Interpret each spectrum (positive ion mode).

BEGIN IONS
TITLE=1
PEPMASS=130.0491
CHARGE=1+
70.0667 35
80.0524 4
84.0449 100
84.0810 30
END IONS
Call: Ion C5H8NO3+, likely [M+H]+ of C5H7NO3; structure open. Confidence 0.93. Elutes at 0.2 min.
Assigned peaks: 84.0449 C4H6NO+ (loss of CH2O2)
Chance of each structure for C5H7NO3 [M+H]+: Pyroglutamic acid, O=C1CCC(C(=O)O)N1 (11%); other (89%)

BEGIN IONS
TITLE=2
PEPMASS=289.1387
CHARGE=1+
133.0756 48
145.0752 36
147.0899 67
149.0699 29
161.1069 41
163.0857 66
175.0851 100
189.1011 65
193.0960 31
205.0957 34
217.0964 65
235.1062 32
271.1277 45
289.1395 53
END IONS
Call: Ion C12H21N2O6+, likely [M+H]+ of C12H20N2O6; structure open. Class: Diazines. Confidence 0.99. Elutes at 0.2 min.
Assigned peaks: 133.0756 C8H9N2+; 145.0752 C9H9N2+; 147.0899 C9H11N2+; 149.0699 C8H9N2O+; 161.1069 C10H13N2+; 163.0857 C9H11N2O+; 175.0851 C10H11N2O+; 189.1011 C11H13N2O+; 193.0960 C10H13N2O2+ (loss of C2H8O4); 205.0957 C11H13N2O2+ (loss of CH8O4); 217.0964 C12H13N2O2+ (loss of H8O4); 235.1062 C12H15N2O3+ (loss of 3 H2O); 271.1277 C12H19N2O5+ (loss of H2O); 289.1395 C12H21N2O6+ precursor
Chance of each structure for C12H20N2O6 [M+H]+: 4-[6-(2,3,4-trihydroxybutyl)pyrazin-2-yl]butane-1,2,3-triol, OCC(O)C(O)Cc1cncc(CC(O)C(O)CO)n1 (9%); 4-[5-(2,3,4-trihydroxybutyl)pyrazin-2-yl]butane-1,2,3-triol, OCC(O)C(O)Cc1cnc(CC(O)C(O)CO)cn1 (in silico) (6%); other (85%)

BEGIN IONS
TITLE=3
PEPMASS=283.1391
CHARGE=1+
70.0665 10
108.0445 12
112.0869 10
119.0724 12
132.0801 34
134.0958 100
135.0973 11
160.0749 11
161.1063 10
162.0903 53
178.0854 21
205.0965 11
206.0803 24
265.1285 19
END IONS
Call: Ion C12H19N4O4+, likely [M+H]+ of C12H18N4O4; structure open. Class: Carboxylic acids and derivatives. Confidence 0.93. Elutes at 0.3 min.
Assigned peaks: 108.0445 C6H6NO+; 112.0869 C5H10N3+; 132.0801 C9H10N+; 134.0958 C9H12N+; 160.0749 C10H10NO+; 161.1063 C10H13N2+; 162.0903 C10H12NO+; 178.0854 C10H12NO2+; 205.0965 C11H13N2O2+ (loss of CH6N2O2); 206.0803 C11H12NO3+ (loss of CH7N3O); 265.1285 C12H17N4O3+ (loss of H2O)

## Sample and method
Sample origin: Solanum tuberosum
MS platform: maXis
Preparation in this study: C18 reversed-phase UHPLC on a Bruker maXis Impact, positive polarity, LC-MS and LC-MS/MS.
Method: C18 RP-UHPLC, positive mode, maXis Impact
Dataset: Food potato 2018
Tags: Food, potato
